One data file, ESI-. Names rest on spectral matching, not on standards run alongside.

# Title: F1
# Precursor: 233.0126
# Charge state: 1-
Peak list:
Masse 79.9571 Int. 252
Masse 80.9646 Int. 18
Masse 92.0266 Int. 31
Masse 96.9599 Int. 63 HO4S-
Masse 106.0422 Int. 11
Masse 107.0499 Int. 38
Masse 120.0215 Int. 241 C7H4O2-•
Masse 123.0448 Int. 44 C7H7O2-
Masse 135.0448 Int. 13
Masse 138.0320 Int. 193 C7H6O3-•
Masse 153.0556 Int. 999 C8H9O3- (SO3 lost)
Masse 203.0018 Int. 41 C7H7O5S- (CH2O lost)
Masse 233.0123 Int. 287 C8H9O6S- (precursor)
-> Ion C8H9O6S-, likely [M-H]- of C8H10O6S; structure open. Class: Organic sulfuric acids and derivatives.
Possible structures for C8H10O6S [M-H]- (probability): 0.19 (2,6-dimethoxyphenyl)oxidanesulfonic acid, COc1cccc(OC)c1OS(=O)(=O)O | 0.10 (2,3-dimethoxyphenyl) hydrogen sulfate, COc1cccc(OS(=O)(=O)O)c1OC | 0.71 not listed

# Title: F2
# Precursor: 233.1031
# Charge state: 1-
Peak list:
Masse 59.0133 Int. 200 C2H3O2-
Masse 65.0391 Int. 79 C5H5-
Masse 67.0184 Int. 28
Masse 107.0502 Int. 37
Masse 109.0293 Int. 157 C6H5O2-
Masse 123.0450 Int. 91 C7H7O2-
Masse 130.8397 Int. 21
Masse 151.0399 Int. 34
Masse 153.0193 Int. 999 C7H5O4- (C3H12O2 lost)
Masse 153.0557 Int. 242 C8H9O3- (C2H8O3 lost)
Masse 155.0707 Int. 31
Masse 171.1017 Int. 33
Masse 173.0823 Int. 144 C8H13O4- (C2H4O2 lost)
Masse 211.1712 Int. 21
Masse 215.0928 Int. 19
Masse 233.1037 Int. 83 C10H17O6- (precursor)
-> Composition C10H17O6-; not identified further.

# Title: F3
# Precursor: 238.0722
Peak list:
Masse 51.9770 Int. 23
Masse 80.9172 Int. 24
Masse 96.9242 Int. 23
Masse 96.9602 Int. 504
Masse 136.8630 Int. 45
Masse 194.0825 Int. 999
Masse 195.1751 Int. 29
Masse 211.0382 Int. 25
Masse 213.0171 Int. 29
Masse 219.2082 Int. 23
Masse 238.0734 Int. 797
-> No confident match or formula.

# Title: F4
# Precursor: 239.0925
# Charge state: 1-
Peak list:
Masse 68.9259 Int. 45
Masse 69.9764 Int. 26
Masse 96.9601 Int. 99
Masse 98.9558 Int. 13
Masse 107.0501 Int. 12 C7H7O-
Masse 135.0817 Int. 22 C9H11O-
Masse 149.0969 Int. 26 C10H13O- (C2H2O4 lost)
Masse 151.1127 Int. 603 C10H15O- (C2O4 lost)
Masse 177.0916 Int. 13 C11H13O2- (CH2O3 lost)
Masse 181.8969 Int. 15
Masse 183.9123 Int. 33
Masse 195.1027 Int. 999 C11H15O3- (CO2 lost)
Masse 196.1060 Int. 25
Masse 239.0928 Int. 188 C12H15O5- (precursor)
-> Neutral formula C12H16O5 ([M-H]-); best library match CMPF, SMILES CCCc1oc(CCC(=O)O)c(C(=O)O)c1C. A positional isomer or stereoisomer could give the same spectrum.

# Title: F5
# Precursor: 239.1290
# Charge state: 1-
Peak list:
Masse 59.0134 Int. 185 C2H3O2-
Masse 96.9600 Int. 56
Masse 101.0607 Int. 64 C5H9O2-
Masse 109.0659 Int. 56 C7H9O-
Masse 111.0815 Int. 45 C7H11O-
Masse 138.0684 Int. 28
Masse 139.0400 Int. 85 C7H7O3-
Masse 154.0637 Int. 337 C8H10O3-•
Masse 167.1440 Int. 112 C11H19O- (C2O3 lost)
Masse 179.1077 Int. 40 C11H15O2- (C2H4O2 lost)
Masse 181.8981 Int. 13
Masse 182.0586 Int. 34
Masse 183.9129 Int. 27
Masse 195.1391 Int. 999 C12H19O2- (CO2 lost)
Masse 239.1285 Int. 49 C13H19O4- (precursor)
-> Ion C13H19O4-, likely [M-H]- of C13H20O4; structure open.
Possible structures for C13H20O4 [M-H]- (probability): 0.07 CC(C)CC(=O)C1=C(O)C(CC(C)C)OC1=O | 0.07 CC(C)(C)C(=O)C1(O)OC(=O)C=C1C(C)(C)C (in silico) | 0.86 not listed

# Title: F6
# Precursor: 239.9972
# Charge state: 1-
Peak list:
Masse 79.9570 Int. 80
Masse 81.9530 Int. 21
Masse 89.0396 Int. 25
Masse 95.0503 Int. 17
Masse 96.9598 Int. 87 HO4S-
Masse 104.0506 Int. 110 C7H6N-
Masse 124.1270 Int. 19
Masse 131.0375 Int. 177 C8H5NO-•
Masse 132.0456 Int. 125 C8H6NO-
Masse 133.0290 Int. 27
Masse 159.0325 Int. 171 C9H5NO2-•
Masse 160.0402 Int. 999 C9H6NO2- (SO3 lost)
-> Tentative composition C9H6NO5S-.

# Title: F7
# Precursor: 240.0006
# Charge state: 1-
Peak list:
Masse 74.0065 Int. 110 C2H4NS-
Masse 74.9907 Int. 315 C2H3OS-
Masse 78.9587 Int. 34
Masse 86.0245 Int. 12
Masse 96.9597 Int. 18
Masse 113.9128 Int. 10
Masse 120.0124 Int. 205 C3H6NO2S-
Masse 120.9964 Int. 999 C3H5O3S-
Masse 124.0075 Int. 17
Masse 152.9680 Int. 80 C3H5O3S2- (C3H5NO2 lost)
Masse 170.8904 Int. 11
Masse 240.0007 Int. 44 C6H10NO5S2- (precursor)
-> Ion C6H10NO5S2-, likely [M-H]- of C6H11NO5S2; structure open.
Possible structures for C6H11NO5S2 [M-H]- (probability): 0.22 3-Mercaptolactate-cysteine disulfide, NC(CSSCC(O)C(=O)O)C(=O)O | 0.07 O=C(O)C(O)CSNC(CS)C(=O)O | 0.03 NC(CS)C(=O)OOC(=O)C(O)CS | 0.68 not listed

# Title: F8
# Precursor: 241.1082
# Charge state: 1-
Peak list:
Masse 57.0340 Int. 76 C3H5O-
Masse 59.0133 Int. 19
Masse 71.0497 Int. 12
Masse 78.9587 Int. 18
Masse 83.0499 Int. 20
Masse 97.0290 Int. 13
Masse 109.0657 Int. 86 C7H9O-
Masse 115.0398 Int. 100 C5H7O3-
Masse 121.0653 Int. 15
Masse 127.0394 Int. 11
Masse 161.0243 Int. 999 C9H5O3- (C3H12O2 lost)
Masse 161.0966 Int. 11
Masse 179.1075 Int. 17
Masse 197.1176 Int. 52 C11H17O3- (CO2 lost)
Masse 205.0868 Int. 12
Masse 241.1074 Int. 19 C12H17O5- (precursor)
-> Composition C12H17O5-; not identified further.

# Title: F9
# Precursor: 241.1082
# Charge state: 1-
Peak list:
Masse 59.0133 Int. 210 C2H3O2-
Masse 71.0498 Int. 176 C4H7O-
Masse 78.9587 Int. 198
Masse 83.0499 Int. 458 C5H7O-
Masse 95.0502 Int. 177 C6H7O-
Masse 103.9199 Int. 124
Masse 109.0650 Int. 133 C7H9O-
Masse 116.8743 Int. 88
Masse 121.0791 Int. 92
Masse 169.0869 Int. 113 C9H13O3- (C3H4O2 lost)
Masse 179.1068 Int. 403 C11H15O2- (CH2O3 lost)
Masse 197.1183 Int. 251 C11H17O3- (CO2 lost)
Masse 223.0976 Int. 118 C12H15O4- (H2O lost)
Masse 241.1089 Int. 999 C12H17O5- (precursor)
-> Ion C12H17O5-, likely [M-H]- of C12H18O5; structure open.
Possible structures for C12H18O5 [M-H]- (probability): 0.19 O=C(O)CCC12CCCCC1(O)OC(=O)CC2 | 0.09 3-[1-(2-carboxyethyl)-4-oxocyclohexyl]propanoic acid, O=C(O)CCC1(CCC(=O)O)CCC(=O)CC1 | 0.06 3-[3-(2-carboxyethyl)-2-oxocyclohexyl]propanoic acid, O=C(O)CCC1CCCC(CCC(=O)O)C1=O | 0.66 not listed

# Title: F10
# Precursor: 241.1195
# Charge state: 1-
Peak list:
Masse 69.0763 Int. 45
Masse 84.0454 Int. 13
Masse 101.0719 Int. 26
Masse 109.0406 Int. 54 C5H5N2O-
Masse 127.0513 Int. 271 C5H7N2O2-
Masse 128.0354 Int. 73 C5H6NO3-
Masse 145.0618 Int. 999 C5H9N2O3- (C6H8O lost)
Masse 162.0193 Int. 33
Masse 197.1295 Int. 73 C10H17N2O2- (CO2 lost)
Masse 197.9993 Int. 12
Masse 241.1196 Int. 131 C11H17N2O4- (precursor)
-> Ion C11H17N2O4-, likely [M-H]- of C11H18N2O4; structure open.
Possible structures for C11H18N2O4 [M-H]- (probability): 0.12 CCC=CCC(=O)NC(CCC(N)=O)C(=O)O (in silico) | 0.88 not listed

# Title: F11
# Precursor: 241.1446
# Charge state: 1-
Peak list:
Masse 57.0339 Int. 202 C3H5O-
Masse 59.0134 Int. 749 C2H3O2-
Masse 71.0498 Int. 357 C4H7O-
Masse 78.9585 Int. 16
Masse 85.0656 Int. 21
Masse 97.0657 Int. 17
Masse 108.9906 Int. 42
Masse 127.1126 Int. 19
Masse 173.1180 Int. 837 C9H17O3- (C4H4O lost)
Masse 197.1540 Int. 462 C12H21O2- (CO2 lost)
Masse 223.1339 Int. 193 C13H19O3- (H2O lost)
Masse 241.1443 Int. 999 C13H21O4- (precursor)
-> Ion C13H21O4-, likely [M-H]- of C13H22O4; structure open.

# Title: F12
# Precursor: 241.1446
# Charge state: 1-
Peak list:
Masse 57.0340 Int. 34
Masse 59.0132 Int. 102 C2H3O2-
Masse 60.0538 Int. 28
Masse 71.0499 Int. 270 C4H7O-
Masse 83.0500 Int. 175 C5H7O-
Masse 97.0292 Int. 32
Masse 113.0972 Int. 167 C7H13O-
Masse 115.0400 Int. 999 C5H7O3-
Masse 127.0401 Int. 49 C6H7O3-
Masse 139.8878 Int. 22
Masse 151.1122 Int. 35
Masse 179.1434 Int. 199 C12H19O- (CH2O3 lost)
Masse 223.1339 Int. 98 C13H19O3- (H2O lost)
Masse 241.1444 Int. 145 C13H21O4- (precursor)
-> Ion C13H21O4-, likely [M-H]- of C13H22O4; structure open.
Possible structures for C13H22O4 [M-H]- (probability): 0.14 CCCCCC(=O)CCCC(=O)CCC(=O)O (in silico) | 0.86 not listed
